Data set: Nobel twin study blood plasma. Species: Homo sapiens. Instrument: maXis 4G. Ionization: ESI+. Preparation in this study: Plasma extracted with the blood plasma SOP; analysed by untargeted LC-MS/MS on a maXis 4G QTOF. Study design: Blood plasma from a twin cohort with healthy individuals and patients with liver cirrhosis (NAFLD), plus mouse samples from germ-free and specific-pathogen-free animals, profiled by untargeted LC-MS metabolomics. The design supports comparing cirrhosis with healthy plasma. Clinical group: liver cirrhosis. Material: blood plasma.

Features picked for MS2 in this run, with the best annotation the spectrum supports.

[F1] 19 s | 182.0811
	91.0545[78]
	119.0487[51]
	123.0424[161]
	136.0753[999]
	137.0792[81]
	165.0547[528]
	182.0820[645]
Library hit: Tyrosine; C9H11NO3; [M+H]+; NC(Cc1ccc(O)cc1)C(=O)O.
Assigned peaks: m/z 119.0487 C8H7O+ (loss of CH5NO2) | m/z 136.0753 C8H10NO+ (loss of CH2O2) | m/z 165.0547 C9H9O3+ (loss of NH3) | m/z 182.0820 C9H12NO3+ precursor

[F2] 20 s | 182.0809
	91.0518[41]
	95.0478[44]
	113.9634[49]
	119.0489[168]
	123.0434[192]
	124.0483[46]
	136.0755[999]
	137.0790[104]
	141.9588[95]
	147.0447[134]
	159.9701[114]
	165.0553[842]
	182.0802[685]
C9H11NO3, seen as [M+H]+. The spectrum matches Tyrosine, NC(Cc1ccc(O)cc1)C(=O)O (MSI level 2).
Assigned peaks: m/z 119.0489 C8H7O+ (loss of CH5NO2) | m/z 123.0434 C7H7O2+ (loss of C2H5NO) | m/z 136.0755 C8H10NO+ (loss of CH2O2) | m/z 182.0802 C9H12NO3+ precursor

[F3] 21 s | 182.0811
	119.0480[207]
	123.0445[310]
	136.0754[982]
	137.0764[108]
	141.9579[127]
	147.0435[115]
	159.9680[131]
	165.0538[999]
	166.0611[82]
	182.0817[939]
[M+H]+ of Tyrosine (C9H11NO3); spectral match. NC(Cc1ccc(O)cc1)C(=O)O.
Assigned peaks: m/z 119.0480 C8H7O+ (loss of CH5NO2) | m/z 123.0445 C7H7O2+ (loss of C2H5NO) | m/z 136.0754 C8H10NO+ (loss of CH2O2) | m/z 147.0435 C9H7O2+ (loss of H2O + NH3) | m/z 165.0538 C9H9O3+ (loss of NH3) | m/z 182.0817 C9H12NO3+ precursor

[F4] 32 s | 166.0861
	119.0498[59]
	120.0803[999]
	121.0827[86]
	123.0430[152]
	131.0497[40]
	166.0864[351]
[M+H]+ of Phenylalanine (C9H11NO2); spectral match. NC(Cc1ccccc1)C(=O)O Isomers are not excluded.
Assigned peaks: m/z 120.0803 C8H10N+ (loss of CH2O2) | m/z 131.0497 C9H7O+ (loss of H2O + NH3) | m/z 166.0864 C9H12NO2+ precursor

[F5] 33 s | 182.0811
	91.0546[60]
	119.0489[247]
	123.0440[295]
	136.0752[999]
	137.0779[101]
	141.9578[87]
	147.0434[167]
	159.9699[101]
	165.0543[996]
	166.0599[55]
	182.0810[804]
Tyrosine, C9H11NO3, [M+H]+, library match (level 2). SMILES O=C(O)C(N)Cc1ccc(O)cc1.
Assigned peaks: m/z 91.0546 C7H7+ (loss of C2H5NO3) | m/z 119.0489 C8H7O+ (loss of CH5NO2) | m/z 123.0440 C7H7O2+ (loss of C2H5NO) | m/z 136.0752 C8H10NO+ (loss of CH2O2) | m/z 147.0434 C9H7O2+ (loss of H2O + NH3) | m/z 165.0543 C9H9O3+ (loss of NH3) | m/z 182.0810 C9H12NO3+ precursor

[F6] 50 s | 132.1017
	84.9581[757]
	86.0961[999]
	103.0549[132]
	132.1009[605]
Ion C6H14NO2+, likely [M+H]+ of C6H13NO2; structure open. Estimated probability 0.94.
Assigned peaks: m/z 86.0961 C5H12N+ (loss of CH2O2) | m/z 132.1009 C6H14NO2+ precursor
Ranked candidates for C6H13NO2 [M+H]+: Isoleucine, CCC(C)C(N)C(=O)O 27% | Leucine, CC(C)CC(N)C(=O)O 4% | something else 69%

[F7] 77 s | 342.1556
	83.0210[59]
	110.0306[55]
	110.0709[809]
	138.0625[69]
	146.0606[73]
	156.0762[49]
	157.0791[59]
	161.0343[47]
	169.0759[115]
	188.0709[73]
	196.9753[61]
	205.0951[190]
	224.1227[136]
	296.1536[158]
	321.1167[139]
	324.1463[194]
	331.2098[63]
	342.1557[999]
Composition C17H20N5O3+; not identified further. Estimated probability 1.00.
Assigned peaks: m/z 110.0709 C5H8N3+ | m/z 156.0762 C6H10N3O2+ | m/z 161.0343 C8H5N2O2+ | m/z 169.0759 C11H9N2+ | m/z 188.0709 C11H10NO2+ | m/z 205.0951 C9H11N5O+• | m/z 342.1557 C17H20N5O3+ precursor

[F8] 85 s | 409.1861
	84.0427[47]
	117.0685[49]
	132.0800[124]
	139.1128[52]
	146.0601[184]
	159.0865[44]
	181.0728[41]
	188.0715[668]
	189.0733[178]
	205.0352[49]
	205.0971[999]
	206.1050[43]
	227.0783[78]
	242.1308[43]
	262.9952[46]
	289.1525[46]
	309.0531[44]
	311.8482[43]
Composition C22H25N4O4+; not identified further. Likely class: Indoles and derivatives. Estimated probability 0.99.
Assigned peaks: m/z 132.0800 C9H10N+ | m/z 146.0601 C9H8NO+ | m/z 159.0865 C5H11N4O2+ | m/z 205.0352 C8H5N4O3+ | m/z 205.0971 C11H13N2O2+

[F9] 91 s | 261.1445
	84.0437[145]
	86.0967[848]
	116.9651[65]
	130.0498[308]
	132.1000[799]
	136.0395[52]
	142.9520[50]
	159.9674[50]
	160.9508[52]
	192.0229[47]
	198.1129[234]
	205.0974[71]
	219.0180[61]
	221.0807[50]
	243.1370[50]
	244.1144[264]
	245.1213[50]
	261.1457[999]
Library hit: gamma-Glutamylleucine; C11H20N2O5; [M+H]+; CC(C)CC(N=C(O)CCC(N)C(=O)O)C(=O)O. No standard was run, so an isomer is possible.
Assigned peaks: m/z 84.0437 C4H6NO+ | m/z 86.0967 C5H12N+ | m/z 130.0498 C5H8NO3+ | m/z 198.1129 C10H16NO3+ (loss of CH5NO2) | m/z 261.1457 C11H21N2O5+ precursor

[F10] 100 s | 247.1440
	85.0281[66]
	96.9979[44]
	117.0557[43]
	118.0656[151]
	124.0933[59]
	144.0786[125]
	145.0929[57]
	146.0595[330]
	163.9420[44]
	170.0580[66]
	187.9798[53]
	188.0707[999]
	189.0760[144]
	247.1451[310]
Composition C14H19N2O2+; not identified further. Estimated probability 1.00.
Assigned peaks: m/z 85.0281 C4H5O2+ | m/z 118.0656 C8H8N+ | m/z 146.0595 C9H8NO+ | m/z 188.0707 C11H10NO2+ (loss of C3H9N) | m/z 247.1451 C14H19N2O2+ precursor

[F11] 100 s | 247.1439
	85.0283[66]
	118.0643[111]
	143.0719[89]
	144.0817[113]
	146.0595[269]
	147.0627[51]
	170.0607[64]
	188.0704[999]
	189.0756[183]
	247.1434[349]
Composition C14H19N2O2+; not identified further. Estimated probability 1.00.
Assigned peaks: m/z 85.0283 C4H5O2+ | m/z 118.0643 C8H8N+ | m/z 146.0595 C9H8NO+ | m/z 188.0704 C11H10NO2+ (loss of C3H9N) | m/z 247.1434 C14H19N2O2+ precursor

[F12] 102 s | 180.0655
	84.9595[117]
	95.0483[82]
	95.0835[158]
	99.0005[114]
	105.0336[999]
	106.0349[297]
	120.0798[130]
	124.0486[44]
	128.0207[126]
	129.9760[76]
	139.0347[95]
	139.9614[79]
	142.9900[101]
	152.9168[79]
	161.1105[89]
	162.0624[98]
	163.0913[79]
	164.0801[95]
Ion C9H10NO3+, likely [M+H]+ of C9H9NO3; structure open. Estimated probability 0.93.
Assigned peaks: m/z 95.0483 C6H7O+ (loss of C3H3NO2) | m/z 105.0336 C7H5O+ (loss of C2H5NO2)
Ranked candidates for C9H9NO3 [M+H]+: Hippuric acid, O=C(O)CNC(=O)c1ccccc1 33% | something else 67%

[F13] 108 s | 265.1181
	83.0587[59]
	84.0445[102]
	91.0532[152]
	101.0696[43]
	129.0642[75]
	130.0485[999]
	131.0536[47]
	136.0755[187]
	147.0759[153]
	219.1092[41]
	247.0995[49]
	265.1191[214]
Phenylacetylglutamine, C13H16N2O4, [M+H]+, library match (level 2). SMILES NC(=O)CCC(NC(=O)Cc1ccccc1)C(=O)O Isomers are not excluded.
Assigned peaks: m/z 84.0445 C4H6NO+ | m/z 91.0532 C7H7+ benzyl/tropylium | m/z 130.0485 C5H8NO3+ from *C(CCC(N)=O)C(=O)O | m/z 136.0755 C8H10NO+ from *NC(=O)Cc1ccccc1 | m/z 147.0759 C5H11N2O3+ from *NC(CCC(N)=O)C(=O)O | m/z 265.1191 C13H17N2O4+ precursor

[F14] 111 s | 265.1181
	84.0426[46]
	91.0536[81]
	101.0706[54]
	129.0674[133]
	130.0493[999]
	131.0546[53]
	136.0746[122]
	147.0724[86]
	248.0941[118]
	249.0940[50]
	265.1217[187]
Level 2: Phenylacetylglutamine | C13H16N2O4 | [M+H]+ | NC(=O)CCC(NC(=O)Cc1ccccc1)C(=O)O.
Assigned peaks: m/z 91.0536 C7H7+ benzyl/tropylium | m/z 101.0706 C4H9N2O+ | m/z 130.0493 C5H8NO3+ from *C(CCC(N)=O)C(=O)O | m/z 136.0746 C8H10NO+ from *NC(=O)Cc1ccccc1

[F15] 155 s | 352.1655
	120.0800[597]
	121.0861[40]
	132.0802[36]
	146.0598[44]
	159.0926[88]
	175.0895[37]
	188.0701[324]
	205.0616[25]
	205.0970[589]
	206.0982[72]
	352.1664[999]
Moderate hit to H-phe-trp-oh, NC(Cc1ccccc1)C(=O)NC(Cc1c[nH]c2ccccc12)C(=O)O; C20H21N3O3 as [M+H]+. The formula is firmer than the structure.
Assigned peaks: m/z 120.0800 C8H10N+ | m/z 146.0598 C9H8NO+ | m/z 188.0701 C11H10NO2+ | m/z 205.0970 C11H13N2O2+ | m/z 352.1664 C20H22N3O3+ precursor

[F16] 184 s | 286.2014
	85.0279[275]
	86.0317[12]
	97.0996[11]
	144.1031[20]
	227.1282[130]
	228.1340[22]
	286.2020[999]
Composition C15H28NO4+; not identified further. Estimated probability 1.00.
Assigned peaks: m/z 85.0279 C4H5O2+ | m/z 286.2020 C15H28NO4+ precursor

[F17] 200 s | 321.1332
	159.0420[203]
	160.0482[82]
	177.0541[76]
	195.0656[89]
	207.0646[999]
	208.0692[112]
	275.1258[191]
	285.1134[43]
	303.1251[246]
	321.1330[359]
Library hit: mycophenolic acid; C17H20O6; [M+H]+; COc1c(C)c2c(c(O)c1CC=C(C)CCC(=O)O)C(=O)OC2. Regioisomers cannot be ruled out by MS2.
Assigned peaks: m/z 177.0541 C10H9O3+ | m/z 195.0656 C10H11O4+ from *c1c(O)c2c(c(C)c1OC)COC2=O | m/z 207.0646 C11H11O4+ from *Cc1c(O)c2c(c(C)c1OC)COC2=O

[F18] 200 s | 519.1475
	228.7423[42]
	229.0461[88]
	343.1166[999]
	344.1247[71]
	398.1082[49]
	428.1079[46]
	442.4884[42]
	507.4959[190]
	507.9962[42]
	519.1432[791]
Ion C23H28NaO12+, likely [M+Na]+ of C23H28O12; structure open. Estimated probability 0.92.
Assigned peaks: m/z 229.0461 C11H10NaO4+ | m/z 343.1166 C19H19O6+ | m/z 519.1432 C23H28NaO12+ precursor
Ranked candidates for C23H28O12 [M+Na]+: mycophenolic acid acyl glucuronide, COc1c(C)c2c(c(O)c1CC=C(C)CCC(=O)OC1OC(C(=O)O)C(O)C(O)C1O)C(=O)OC2 46% | mycophenolic acid glucuronide, COc1c(C)c2c(c(OC3OC(C(=O)O)C(O)C(O)C3O)c1CC=C(C)CCC(=O)O)C(=O)OC2 13% | something else 41%

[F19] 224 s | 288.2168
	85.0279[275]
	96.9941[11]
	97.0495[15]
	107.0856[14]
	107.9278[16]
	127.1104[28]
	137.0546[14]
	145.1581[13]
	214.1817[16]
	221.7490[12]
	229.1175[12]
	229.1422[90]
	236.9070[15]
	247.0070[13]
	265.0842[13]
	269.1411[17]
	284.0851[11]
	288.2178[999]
Composition C15H30NO4+; not identified further. Estimated probability 1.00.
Assigned peaks: m/z 85.0279 C4H5O2+ | m/z 107.0856 C8H11+ | m/z 127.1104 C8H15O+ | m/z 145.1581 C9H21O+ | m/z 229.1422 C12H21O4+ (loss of C3H9N) | m/z 288.2178 C15H30NO4+ precursor

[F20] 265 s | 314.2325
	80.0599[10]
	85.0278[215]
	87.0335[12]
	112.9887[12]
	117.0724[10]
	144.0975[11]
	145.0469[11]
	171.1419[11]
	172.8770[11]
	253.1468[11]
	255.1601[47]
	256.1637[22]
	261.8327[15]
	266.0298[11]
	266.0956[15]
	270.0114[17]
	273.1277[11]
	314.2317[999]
Composition C17H32NO4+; not identified further. Estimated probability 0.98.
Assigned peaks: m/z 85.0278 C4H5O2+ | m/z 314.2317 C17H32NO4+ precursor

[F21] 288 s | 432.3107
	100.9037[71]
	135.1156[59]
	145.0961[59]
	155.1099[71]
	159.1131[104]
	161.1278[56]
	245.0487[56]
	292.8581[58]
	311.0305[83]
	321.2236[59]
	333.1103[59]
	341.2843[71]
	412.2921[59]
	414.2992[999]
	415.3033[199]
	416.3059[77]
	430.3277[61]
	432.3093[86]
Composition C26H42NO4+; not identified further. Estimated probability 1.00.
Assigned peaks: m/z 135.1156 C10H15+ | m/z 414.2992 C26H40NO3+ (loss of H2O) | m/z 432.3093 C26H42NO4+ precursor

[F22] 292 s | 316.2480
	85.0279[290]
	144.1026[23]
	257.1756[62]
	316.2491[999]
CAR 10:0, C17H33NO4, [M+H]+; acylcarnitine by its class-specific fragments.
Assigned peaks: m/z 85.0279 C4H5O2+ | m/z 316.2491 C17H34NO4+ precursor

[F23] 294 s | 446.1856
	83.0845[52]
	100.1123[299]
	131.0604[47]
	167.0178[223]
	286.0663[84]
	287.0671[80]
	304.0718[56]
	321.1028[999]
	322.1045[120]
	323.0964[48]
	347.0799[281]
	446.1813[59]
Ion C21H28N5O4S+, likely [M+H]+ of C21H27N5O4S; structure open. Estimated probability 0.95.
Assigned peaks: m/z 83.0845 C6H11+ | m/z 100.1123 C6H14N+ | m/z 131.0604 C8H7N2+ | m/z 321.1028 C16H19NO4S+• | m/z 347.0799 C15H15N4O4S+ (loss of C6H13N) | m/z 446.1813 C21H28N5O4S+ precursor

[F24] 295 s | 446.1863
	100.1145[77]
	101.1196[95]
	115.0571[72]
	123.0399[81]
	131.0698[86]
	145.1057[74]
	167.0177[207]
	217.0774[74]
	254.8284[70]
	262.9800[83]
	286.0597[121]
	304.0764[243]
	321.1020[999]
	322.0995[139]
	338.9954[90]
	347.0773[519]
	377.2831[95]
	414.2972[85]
Ion C21H28N5O4S+, likely [M+H]+ of C21H27N5O4S; structure open. Likely class: Benzene and substituted derivatives. Estimated probability 0.95.
Assigned peaks: m/z 115.0571 C6H11S+ | m/z 123.0399 C2H7N2O4+ | m/z 131.0698 C6H11O3+ | m/z 286.0597 C9H12N5O4S+ | m/z 304.0764 C16H16O4S+• | m/z 321.1020 C16H19NO4S+• | m/z 322.0995 C18H16N3OS+
Ranked candidates for C21H27N5O4S [M+H]+: Cc1cncc(C(=O)NCCc2ccc(S(=O)(=O)NC(=O)NC3CCCCC3)cc2)n1 10% | something else 90%

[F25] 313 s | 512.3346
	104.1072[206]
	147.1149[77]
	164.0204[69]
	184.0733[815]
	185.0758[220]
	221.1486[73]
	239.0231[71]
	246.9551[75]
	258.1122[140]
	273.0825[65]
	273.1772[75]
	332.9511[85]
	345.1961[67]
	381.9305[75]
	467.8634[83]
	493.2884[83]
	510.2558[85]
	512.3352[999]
Composition C24H51NO8P+; not identified further. Estimated probability 0.97.
Assigned peaks: m/z 104.1072 C5H14NO+ | m/z 184.0733 C5H15NO4P+ | m/z 512.3352 C24H51NO8P+ precursor

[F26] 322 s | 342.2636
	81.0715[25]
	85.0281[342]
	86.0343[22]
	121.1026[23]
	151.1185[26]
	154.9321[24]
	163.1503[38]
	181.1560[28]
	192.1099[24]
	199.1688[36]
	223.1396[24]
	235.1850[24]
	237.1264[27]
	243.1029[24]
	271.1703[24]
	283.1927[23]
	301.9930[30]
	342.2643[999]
Composition C19H36NO4+; not identified further. Estimated probability 0.99.
Assigned peaks: m/z 85.0281 C4H5O2+ | m/z 199.1688 C12H23O2+ | m/z 342.2643 C19H36NO4+ precursor

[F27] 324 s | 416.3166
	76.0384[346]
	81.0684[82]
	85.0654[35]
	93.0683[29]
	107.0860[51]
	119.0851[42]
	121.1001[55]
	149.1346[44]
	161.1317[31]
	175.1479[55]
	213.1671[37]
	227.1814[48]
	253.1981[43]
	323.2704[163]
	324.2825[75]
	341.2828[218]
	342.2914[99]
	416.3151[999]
Composition C26H42NO3+; not identified further. Estimated probability 0.99.
Assigned peaks: m/z 76.0384 C2H6NO2+ | m/z 85.0654 C5H9O+ | m/z 107.0860 C8H11+ | m/z 119.0851 C9H11+ | m/z 121.1001 C9H13+ | m/z 161.1317 C12H17+ | m/z 175.1479 C13H19+ | m/z 341.2828 C24H37O+ (loss of C2H5NO2) | m/z 342.2914 C24H38O+• | m/z 416.3151 C26H42NO3+ precursor

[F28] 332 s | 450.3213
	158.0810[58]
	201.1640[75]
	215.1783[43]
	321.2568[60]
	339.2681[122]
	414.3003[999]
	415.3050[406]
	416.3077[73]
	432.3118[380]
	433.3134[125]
Glycoursodeoxycholic acid, C26H43NO5, [M+H]+, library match (level 2). SMILES CC(CCC(=O)NCC(=O)O)C1CCC2C3C(O)CC4CC(O)CCC4(C)C3CCC12C No standard was run, so an isomer is possible.
Assigned peaks: m/z 158.0810 C7H12NO3+ from *C(C)CCC(=O)NCC(=O)O | m/z 201.1640 C15H21+ | m/z 215.1783 C16H23+ | m/z 321.2568 C24H33+ | m/z 339.2681 C24H35O+ | m/z 414.3003 C26H40NO3+ (loss of 2 H2O)

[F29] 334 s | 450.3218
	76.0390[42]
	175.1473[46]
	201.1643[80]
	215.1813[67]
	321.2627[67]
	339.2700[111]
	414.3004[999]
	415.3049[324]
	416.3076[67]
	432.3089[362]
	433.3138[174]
[M+H]+, C26H43NO5, CC(CCC(=O)NCC(=O)O)C1CCC2C3C(O)CC4CC(O)CCC4(C)C3CCC12C, Glycoursodeoxycholic acid [level 2] Regioisomers cannot be ruled out by MS2.
Assigned peaks: m/z 175.1473 C13H19+ | m/z 321.2627 C17H37O5+ | m/z 414.3004 C26H40NO3+ (loss of 2 H2O) | m/z 432.3089 C26H42NO4+ (loss of H2O)
